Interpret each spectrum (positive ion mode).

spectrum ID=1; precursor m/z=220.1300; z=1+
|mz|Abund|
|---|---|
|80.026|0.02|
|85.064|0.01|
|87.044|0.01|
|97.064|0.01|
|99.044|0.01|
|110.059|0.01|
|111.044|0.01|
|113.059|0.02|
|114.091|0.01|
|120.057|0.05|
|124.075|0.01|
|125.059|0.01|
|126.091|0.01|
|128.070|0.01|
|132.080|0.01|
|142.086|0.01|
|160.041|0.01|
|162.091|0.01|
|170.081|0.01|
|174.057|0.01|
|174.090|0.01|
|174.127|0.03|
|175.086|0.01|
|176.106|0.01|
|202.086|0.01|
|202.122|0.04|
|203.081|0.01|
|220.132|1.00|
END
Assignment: The ion is C13H18NO2+. RT 1.0 min.
Fragment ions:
  220.132: C13H18NO2+ precursor
  202.122: C13H16NO+ loss of H2O
  176.106: C11H14NO+ loss of C2H4O
  174.127: C12H16N+ loss of CH2O2
  174.090: C11H12NO+ loss of C2H6O
  162.091: C10H12NO+ loss of C3H6O
  142.086: C7H12NO2+ loss of C6H6
  132.080: C9H10N+ loss of C4H8O2
  128.070: C6H10NO2+ loss of C7H8
  126.091: C7H12NO+ loss of C6H6O
  125.059: C7H9O2+ loss of C6H9N
  124.075: C7H10NO+ loss of C6H8O
  120.057: C8H8O+•
  114.091: C6H12NO+ loss of C7H6O
  113.059: C6H9O2+ loss of C7H9N
  111.044: C6H7O2+ loss of C7H11N
  110.059: C6H8NO+ loss of C7H10O
  99.044: C5H7O2+ loss of C8H11N
  97.064: C6H9O+ loss of C7H9NO
  87.044: C4H7O2+ loss of C9H11N
  85.064: C5H9O+ loss of C8H9NO
  80.026: C5H4O+•

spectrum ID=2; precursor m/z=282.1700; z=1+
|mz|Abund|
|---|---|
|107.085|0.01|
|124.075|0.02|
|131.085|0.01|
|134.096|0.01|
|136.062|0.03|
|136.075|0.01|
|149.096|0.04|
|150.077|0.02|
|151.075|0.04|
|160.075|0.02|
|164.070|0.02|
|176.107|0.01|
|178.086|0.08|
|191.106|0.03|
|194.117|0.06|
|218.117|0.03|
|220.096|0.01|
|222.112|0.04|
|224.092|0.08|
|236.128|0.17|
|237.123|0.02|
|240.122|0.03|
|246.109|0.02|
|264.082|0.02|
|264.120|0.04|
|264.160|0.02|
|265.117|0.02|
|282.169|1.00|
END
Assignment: The ion is C15H24NO4+. RT 1.0 min.
Fragment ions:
  282.169: C15H24NO4+ precursor
  264.160: C15H22NO3+ loss of H2O
  240.122: C12H18NO4+ loss of C3H6
  236.128: C13H18NO3+ loss of C2H6O
  224.092: C11H14NO4+ loss of C4H10
  222.112: C12H16NO3+ loss of C3H8O
  220.096: C12H14NO3+ loss of C3H10O
  218.117: C13H16NO2+ loss of C2H8O2
  194.117: C11H16NO2+ loss of C4H8O2
  191.106: C12H15O2+ loss of C3H9NO2
  178.086: C10H12NO2+ loss of C5H12O2
  176.107: C11H14NO+ loss of C4H10O3
  164.070: C9H10NO2+ loss of C6H14O2
  151.075: C9H11O2+ loss of C6H13NO2
  149.096: C10H13O+ loss of C5H11NO3
  136.075: C8H10NO+ loss of C7H14O3
  134.096: C9H12N+ loss of C6H12O4
  131.085: C10H11+ loss of C5H13NO4
  124.075: C7H10NO+ loss of C8H14O3
  107.085: C8H11+ loss of C7H13NO4

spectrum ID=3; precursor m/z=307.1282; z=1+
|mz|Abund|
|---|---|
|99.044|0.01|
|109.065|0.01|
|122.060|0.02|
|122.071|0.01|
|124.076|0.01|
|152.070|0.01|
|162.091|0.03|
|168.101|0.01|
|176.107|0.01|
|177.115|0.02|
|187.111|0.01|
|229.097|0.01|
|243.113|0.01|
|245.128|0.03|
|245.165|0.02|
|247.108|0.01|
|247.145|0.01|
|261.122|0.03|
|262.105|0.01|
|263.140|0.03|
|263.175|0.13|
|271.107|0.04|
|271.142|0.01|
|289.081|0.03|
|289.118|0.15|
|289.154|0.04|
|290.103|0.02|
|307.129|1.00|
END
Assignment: The ion is C15H19N2O5+. RT 1.2 min.
Fragment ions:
  307.129: C15H19N2O5+ precursor
  289.118: C15H17N2O4+ loss of H2O
  271.107: C15H15N2O3+ loss of 2 H2O
  263.140: C14H19N2O3+ loss of CO2
  261.122: C14H17N2O3+ loss of CH2O2
  247.108: C13H15N2O3+ loss of C2H4O2
  245.128: C14H17N2O2+ loss of CH2O3
  243.113: C14H15N2O2+ loss of CH2O2 + H2O
  229.097: C13H13N2O2+ loss of C2H6O3
  187.111: C13H15O+ loss of C2H4N2O4
  177.115: C11H15NO+•
  176.107: C11H14NO+ loss of C4H5NO4
  168.101: C9H14NO2+ loss of C6H5NO3
  162.091: C10H12NO+ loss of C5H7NO4
  152.070: C8H10NO2+ loss of C7H9NO3
  124.076: C7H10NO+ loss of C8H9NO4
  122.060: C7H8NO+ loss of C8H11NO4
  109.065: C7H9O+ loss of C8H10N2O4
  99.044: C5H7O2+

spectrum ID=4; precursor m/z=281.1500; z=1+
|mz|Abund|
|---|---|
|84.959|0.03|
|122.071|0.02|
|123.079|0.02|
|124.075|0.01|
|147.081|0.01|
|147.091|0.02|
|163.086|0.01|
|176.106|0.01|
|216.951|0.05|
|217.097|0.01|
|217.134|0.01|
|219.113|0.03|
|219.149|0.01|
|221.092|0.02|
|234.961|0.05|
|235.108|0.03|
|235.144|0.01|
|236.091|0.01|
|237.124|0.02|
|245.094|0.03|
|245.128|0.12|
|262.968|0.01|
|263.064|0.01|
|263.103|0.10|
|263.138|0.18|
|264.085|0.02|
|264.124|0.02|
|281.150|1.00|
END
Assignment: The ion is C14H21N2O4+. RT 1.0 min.
Fragment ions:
  281.150: C14H21N2O4+ precursor
  264.124: C14H18NO4+ loss of NH3
  263.138: C14H19N2O3+ loss of H2O
  245.128: C14H17N2O2+ loss of 2 H2O
  236.091: C12H14NO4+ loss of C2H7N
  235.144: C13H19N2O2+ loss of CH2O2
  235.108: C12H15N2O3+ loss of C2H6O
  221.092: C11H13N2O3+ loss of C3H8O
  219.149: C13H19N2O+ loss of CH2O3
  219.113: C12H15N2O2+ loss of C2H6O2
  217.134: C13H17N2O+ loss of CH2O2 + H2O
  217.097: C12H13N2O2+ loss of C2H8O2
  176.106: C11H14NO+ loss of C3H7NO3
  163.086: C9H11N2O+ loss of C5H10O3
  147.091: C9H11N2+ loss of C5H10O4
  147.081: C10H11O+ loss of C4H10N2O3
  124.075: C7H10NO+ loss of C7H11NO3
  123.079: C8H11O+ loss of C6H10N2O3

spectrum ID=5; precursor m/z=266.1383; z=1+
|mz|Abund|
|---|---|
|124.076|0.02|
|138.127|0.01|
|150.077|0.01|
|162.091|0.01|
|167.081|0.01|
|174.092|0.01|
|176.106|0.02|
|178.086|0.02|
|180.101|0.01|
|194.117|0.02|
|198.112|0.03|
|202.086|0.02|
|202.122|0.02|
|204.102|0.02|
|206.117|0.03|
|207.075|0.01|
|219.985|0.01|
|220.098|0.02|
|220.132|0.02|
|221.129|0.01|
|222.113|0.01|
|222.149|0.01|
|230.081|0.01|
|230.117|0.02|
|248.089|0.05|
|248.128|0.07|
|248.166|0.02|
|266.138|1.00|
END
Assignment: The ion is C14H20NO4+. RT 1.0 min.
Fragment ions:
  266.138: C14H20NO4+ precursor
  248.128: C14H18NO3+ loss of H2O
  230.117: C14H16NO2+ loss of 2 H2O
  222.149: C13H20NO2+ loss of CO2
  222.113: C12H16NO3+ loss of C2H4O
  206.117: C12H16NO2+ loss of C2H4O2
  204.102: C12H14NO2+ loss of C2H6O2
  202.122: C13H16NO+ loss of CH2O2 + H2O
  202.086: C12H12NO2+ loss of C2H8O2
  198.112: C10H16NO3+ loss of C4H4O
  194.117: C11H16NO2+ loss of C3H4O2
  180.101: C10H14NO2+ loss of C4H6O2
  178.086: C10H12NO2+ loss of C4H8O2
  176.106: C11H14NO+ loss of C3H6O3
  174.092: C11H12NO+ loss of C3H8O3
  162.091: C10H12NO+ loss of C4H8O3
  138.127: C9H16N+ loss of C5H4O4
  124.076: C7H10NO+ loss of C7H10O3
